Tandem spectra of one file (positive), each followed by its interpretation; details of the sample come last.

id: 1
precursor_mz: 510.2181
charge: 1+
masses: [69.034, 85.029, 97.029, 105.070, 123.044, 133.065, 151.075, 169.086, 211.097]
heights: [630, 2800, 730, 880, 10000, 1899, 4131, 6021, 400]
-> C21H36NO13+; most likely C21H32O13 as [M+NH4]+. No structure assigned. Energy setting: 27.5.

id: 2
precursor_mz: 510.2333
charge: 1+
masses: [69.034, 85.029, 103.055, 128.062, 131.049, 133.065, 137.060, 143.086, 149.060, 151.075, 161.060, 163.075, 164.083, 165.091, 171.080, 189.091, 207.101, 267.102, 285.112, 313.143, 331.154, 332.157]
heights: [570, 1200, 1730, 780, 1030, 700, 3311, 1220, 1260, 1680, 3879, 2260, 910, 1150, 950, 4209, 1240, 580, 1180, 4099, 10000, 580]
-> C25H36NO10+; most likely C25H32O10 as [M+NH4]+. No structure assigned. Energy setting: 27.5.

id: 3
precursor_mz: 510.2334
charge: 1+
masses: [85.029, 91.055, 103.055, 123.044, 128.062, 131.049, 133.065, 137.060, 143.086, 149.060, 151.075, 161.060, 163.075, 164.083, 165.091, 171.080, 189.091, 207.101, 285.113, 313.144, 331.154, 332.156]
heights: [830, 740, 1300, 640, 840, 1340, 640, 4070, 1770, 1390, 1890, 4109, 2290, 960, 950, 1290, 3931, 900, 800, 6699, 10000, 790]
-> C25H36NO10+; most likely C25H32O10 as [M+NH4]+. No structure assigned. Energy setting: 27.5.

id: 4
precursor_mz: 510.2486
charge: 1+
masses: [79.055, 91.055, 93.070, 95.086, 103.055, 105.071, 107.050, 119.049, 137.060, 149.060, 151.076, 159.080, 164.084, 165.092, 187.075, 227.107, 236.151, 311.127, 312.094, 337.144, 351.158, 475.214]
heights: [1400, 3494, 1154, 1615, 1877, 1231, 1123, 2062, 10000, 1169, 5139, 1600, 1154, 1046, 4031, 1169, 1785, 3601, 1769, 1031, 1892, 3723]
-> C29H36NO7+; most likely C29H32O7 as [M+NH4]+. No structure assigned. Energy setting: 27.5.

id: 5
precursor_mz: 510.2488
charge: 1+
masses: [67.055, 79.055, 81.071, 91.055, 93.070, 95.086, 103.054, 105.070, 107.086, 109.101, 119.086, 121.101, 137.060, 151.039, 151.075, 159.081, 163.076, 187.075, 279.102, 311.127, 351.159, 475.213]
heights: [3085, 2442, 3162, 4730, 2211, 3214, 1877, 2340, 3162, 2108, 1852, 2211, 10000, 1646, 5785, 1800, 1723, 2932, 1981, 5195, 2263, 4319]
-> C29H36NO7+; most likely C29H32O7 as [M+NH4]+. No structure assigned. Energy setting: 27.5.

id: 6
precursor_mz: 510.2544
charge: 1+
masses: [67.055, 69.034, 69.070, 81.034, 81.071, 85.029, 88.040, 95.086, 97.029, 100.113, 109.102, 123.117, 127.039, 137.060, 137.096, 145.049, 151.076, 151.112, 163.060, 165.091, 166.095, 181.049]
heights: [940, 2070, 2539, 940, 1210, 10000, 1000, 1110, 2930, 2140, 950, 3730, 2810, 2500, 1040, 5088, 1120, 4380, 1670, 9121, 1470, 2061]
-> Ion formula C22H40NO12+; adduct and structure open. Energy setting: 27.5.

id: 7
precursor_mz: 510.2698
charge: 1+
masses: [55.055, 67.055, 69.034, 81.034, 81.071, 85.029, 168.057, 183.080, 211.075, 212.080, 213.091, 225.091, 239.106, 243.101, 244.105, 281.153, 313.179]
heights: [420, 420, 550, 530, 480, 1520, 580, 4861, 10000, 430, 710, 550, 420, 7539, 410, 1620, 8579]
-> C26H40NO9+; most likely C26H36O9 as [M+NH4]+. No structure assigned. Energy setting: 27.5.

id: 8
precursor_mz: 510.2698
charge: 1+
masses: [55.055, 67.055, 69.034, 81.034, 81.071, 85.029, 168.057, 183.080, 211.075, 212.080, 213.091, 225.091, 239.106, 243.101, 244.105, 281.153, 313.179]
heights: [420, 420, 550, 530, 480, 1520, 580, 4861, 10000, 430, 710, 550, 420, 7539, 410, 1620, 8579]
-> C26H40NO9+; most likely C26H36O9 as [M+NH4]+. No structure assigned. Energy setting: 27.5.

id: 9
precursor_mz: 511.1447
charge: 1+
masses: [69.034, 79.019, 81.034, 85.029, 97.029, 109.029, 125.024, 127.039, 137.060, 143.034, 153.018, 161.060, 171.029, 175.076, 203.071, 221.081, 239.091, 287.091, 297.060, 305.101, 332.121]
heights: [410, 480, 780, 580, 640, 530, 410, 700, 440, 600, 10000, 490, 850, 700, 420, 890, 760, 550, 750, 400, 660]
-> Ion formula C23H27O13+; adduct and structure open. Class: Organooxygen compounds. Energy setting: 27.5.

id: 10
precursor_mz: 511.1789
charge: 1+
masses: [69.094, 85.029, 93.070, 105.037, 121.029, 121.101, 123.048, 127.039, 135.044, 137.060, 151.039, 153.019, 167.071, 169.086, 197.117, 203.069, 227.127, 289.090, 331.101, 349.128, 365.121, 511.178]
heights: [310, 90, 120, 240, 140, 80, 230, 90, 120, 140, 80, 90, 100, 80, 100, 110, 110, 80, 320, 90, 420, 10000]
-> C22H32NaO12+; most likely C22H32O12 as [M+Na]+. No structure assigned. Energy setting: 27.5.
Chance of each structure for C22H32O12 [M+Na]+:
- C=CCc1cc(OC)c(O)c(OC2OC(COC3OC(C)C(O)C(O)C3O)C(O)C(O)C2O)c1, p=42%
- COc1cc(C=CCO)ccc1OC1OC(COC2OC(C)C(O)C(O)C2O)C(O)C(O)C1O, p=27%
- something else, p=31%

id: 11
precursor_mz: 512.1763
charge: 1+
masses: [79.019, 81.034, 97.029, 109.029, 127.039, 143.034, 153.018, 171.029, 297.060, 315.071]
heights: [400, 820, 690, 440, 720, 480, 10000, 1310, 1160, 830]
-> C23H30NO12+; most likely C23H26O12 as [M+NH4]+. No structure assigned. Class: Organooxygen compounds. Energy setting: 27.5.
Chance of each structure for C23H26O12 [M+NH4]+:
- pimentol, C=CCc1cc(OC)c(O)c(OC2OC(COC(=O)c3cc(O)c(O)c(O)c3)C(O)C(O)C2O)c1, p=12%
- COC(=O)CCc1ccc(OC2OC(COC(=O)c3cc(O)c(O)c(O)c3)C(O)C(O)C2O)cc1, p=5%
- something else, p=83%

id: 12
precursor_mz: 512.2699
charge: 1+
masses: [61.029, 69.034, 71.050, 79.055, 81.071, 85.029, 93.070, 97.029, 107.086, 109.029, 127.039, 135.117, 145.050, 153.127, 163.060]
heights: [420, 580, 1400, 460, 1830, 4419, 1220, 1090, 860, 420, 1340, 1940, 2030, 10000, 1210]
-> C22H42NO12+; most likely C22H38O12 as [M+NH4]+. No structure assigned. Energy setting: 27.5.

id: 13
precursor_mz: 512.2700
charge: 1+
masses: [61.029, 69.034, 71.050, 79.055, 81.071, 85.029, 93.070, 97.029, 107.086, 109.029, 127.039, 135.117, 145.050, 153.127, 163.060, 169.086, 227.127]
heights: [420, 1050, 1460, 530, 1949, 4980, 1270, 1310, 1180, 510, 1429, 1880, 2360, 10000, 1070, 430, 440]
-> C22H42NO12+; most likely C22H38O12 as [M+NH4]+. No structure assigned. Energy setting: 27.5.

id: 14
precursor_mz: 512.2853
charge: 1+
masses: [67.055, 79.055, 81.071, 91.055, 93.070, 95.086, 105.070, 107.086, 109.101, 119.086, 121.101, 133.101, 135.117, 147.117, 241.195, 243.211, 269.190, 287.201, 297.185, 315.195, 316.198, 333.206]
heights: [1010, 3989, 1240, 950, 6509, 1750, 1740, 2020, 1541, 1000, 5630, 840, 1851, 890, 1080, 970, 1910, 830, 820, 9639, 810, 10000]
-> C26H42NO9+; most likely C26H38O9 as [M+NH4]+. No structure assigned. Class: Prenol lipids. Energy setting: 27.5.

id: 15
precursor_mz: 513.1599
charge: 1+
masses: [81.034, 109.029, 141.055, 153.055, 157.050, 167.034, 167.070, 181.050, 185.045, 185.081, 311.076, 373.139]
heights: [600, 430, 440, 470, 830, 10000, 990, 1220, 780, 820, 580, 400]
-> C23H29O13+; most likely C23H28O13 as [M+H]+. No structure assigned. Energy setting: 27.5.

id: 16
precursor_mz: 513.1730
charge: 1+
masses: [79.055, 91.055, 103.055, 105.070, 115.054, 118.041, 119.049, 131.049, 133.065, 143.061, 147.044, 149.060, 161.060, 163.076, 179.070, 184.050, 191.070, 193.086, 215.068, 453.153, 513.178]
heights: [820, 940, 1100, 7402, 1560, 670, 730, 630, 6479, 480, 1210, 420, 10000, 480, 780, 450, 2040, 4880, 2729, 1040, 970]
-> C25H30NaO10+; most likely C25H30O10 as [M+Na]+. No structure assigned. Energy setting: 27.5.

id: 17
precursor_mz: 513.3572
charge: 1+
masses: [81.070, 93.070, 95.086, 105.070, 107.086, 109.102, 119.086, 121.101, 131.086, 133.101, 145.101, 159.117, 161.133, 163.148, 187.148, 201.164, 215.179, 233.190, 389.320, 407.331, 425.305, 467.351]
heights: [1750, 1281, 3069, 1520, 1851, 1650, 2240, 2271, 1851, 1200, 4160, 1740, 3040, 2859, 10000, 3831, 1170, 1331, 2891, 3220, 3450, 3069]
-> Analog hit: Asiatic Acid | CC1CCC2(C(=O)O)CCC3(C)C(=CCC4C5(C)CC(O)C(O)C(C)(CO)C5CCC43C)C2C1C | [M+H-H2O]+ | delta +42.0106 | +C2H2O. Ion formula C32H49O5+. The formula is firmer than the structure. Energy setting: 27.5.

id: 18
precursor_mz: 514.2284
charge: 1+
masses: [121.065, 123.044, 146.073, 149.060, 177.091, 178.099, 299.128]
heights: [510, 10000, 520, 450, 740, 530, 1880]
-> C24H36NO11+; most likely C24H32O11 as [M+NH4]+. No structure assigned. Energy setting: 27.5.

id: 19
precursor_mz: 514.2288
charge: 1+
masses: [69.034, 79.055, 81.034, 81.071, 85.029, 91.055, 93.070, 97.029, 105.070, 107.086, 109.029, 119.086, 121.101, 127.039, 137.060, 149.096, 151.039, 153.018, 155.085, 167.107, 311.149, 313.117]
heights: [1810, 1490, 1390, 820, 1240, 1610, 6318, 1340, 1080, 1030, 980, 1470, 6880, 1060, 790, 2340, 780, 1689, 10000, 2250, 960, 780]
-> C24H36NO11+; most likely C24H32O11 as [M+NH4]+. No structure assigned. Energy setting: 27.5.

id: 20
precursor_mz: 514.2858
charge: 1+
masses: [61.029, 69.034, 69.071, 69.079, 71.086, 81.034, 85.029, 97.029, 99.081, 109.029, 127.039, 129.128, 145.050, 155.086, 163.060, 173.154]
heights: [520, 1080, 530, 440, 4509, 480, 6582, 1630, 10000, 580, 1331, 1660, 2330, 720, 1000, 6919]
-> C22H44NO12+; most likely C22H40O12 as [M+NH4]+. No structure assigned. Energy setting: 27.5.

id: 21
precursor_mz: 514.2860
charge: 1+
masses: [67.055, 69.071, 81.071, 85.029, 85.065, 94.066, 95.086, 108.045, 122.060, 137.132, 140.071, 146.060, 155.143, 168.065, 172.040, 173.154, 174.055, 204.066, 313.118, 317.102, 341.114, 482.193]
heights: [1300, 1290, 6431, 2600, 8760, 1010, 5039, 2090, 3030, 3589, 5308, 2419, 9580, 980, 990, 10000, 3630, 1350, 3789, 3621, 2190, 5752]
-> Ion formula C22H44NO12+; adduct and structure open. Energy setting: 27.5.

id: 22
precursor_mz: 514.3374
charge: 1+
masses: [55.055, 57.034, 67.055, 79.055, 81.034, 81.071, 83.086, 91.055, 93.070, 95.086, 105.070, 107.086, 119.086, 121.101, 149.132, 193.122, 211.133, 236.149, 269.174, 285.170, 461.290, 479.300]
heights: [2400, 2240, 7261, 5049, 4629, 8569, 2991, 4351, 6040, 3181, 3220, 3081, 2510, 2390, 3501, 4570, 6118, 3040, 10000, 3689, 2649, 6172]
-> Ion formula C27H48NO8+; adduct and structure open. Energy setting: 27.5.

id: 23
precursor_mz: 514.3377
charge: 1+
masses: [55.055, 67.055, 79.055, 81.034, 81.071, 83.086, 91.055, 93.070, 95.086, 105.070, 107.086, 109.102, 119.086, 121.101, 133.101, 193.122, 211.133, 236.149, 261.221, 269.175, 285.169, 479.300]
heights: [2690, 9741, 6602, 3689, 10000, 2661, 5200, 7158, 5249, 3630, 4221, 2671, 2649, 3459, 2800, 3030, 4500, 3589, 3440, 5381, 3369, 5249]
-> Ion formula C27H48NO8+; adduct and structure open. Energy setting: 27.5.

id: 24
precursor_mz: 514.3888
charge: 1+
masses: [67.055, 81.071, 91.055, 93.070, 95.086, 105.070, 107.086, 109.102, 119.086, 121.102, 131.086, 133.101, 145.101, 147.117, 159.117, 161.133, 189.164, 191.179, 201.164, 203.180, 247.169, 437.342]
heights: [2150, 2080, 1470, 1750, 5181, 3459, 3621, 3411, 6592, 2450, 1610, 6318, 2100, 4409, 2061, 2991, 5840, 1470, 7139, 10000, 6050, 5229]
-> Ion formula C32H52NO4+; adduct and structure open. Class: Prenol lipids. Energy setting: 27.5.

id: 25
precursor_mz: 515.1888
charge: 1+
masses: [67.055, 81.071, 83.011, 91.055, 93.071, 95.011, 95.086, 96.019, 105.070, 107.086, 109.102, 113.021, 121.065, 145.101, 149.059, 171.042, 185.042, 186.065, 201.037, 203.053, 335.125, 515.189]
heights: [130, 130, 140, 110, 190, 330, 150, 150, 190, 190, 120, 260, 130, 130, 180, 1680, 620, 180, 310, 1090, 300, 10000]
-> C25H32NaO10+; most likely C25H32O10 as [M+Na]+. No structure assigned. Energy setting: 27.5.
Chance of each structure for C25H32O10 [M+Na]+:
- CC=Cc1ccc(OC(C)C(OC2OC(CO)C(O)C(O)C2O)c2ccc(O)c(O)c2)c(OC)c1 (in silico), p=11%
- something else, p=89%

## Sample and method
Species named by the depositors: Callistemon rigidus
MS platform: Q Exactive
Title: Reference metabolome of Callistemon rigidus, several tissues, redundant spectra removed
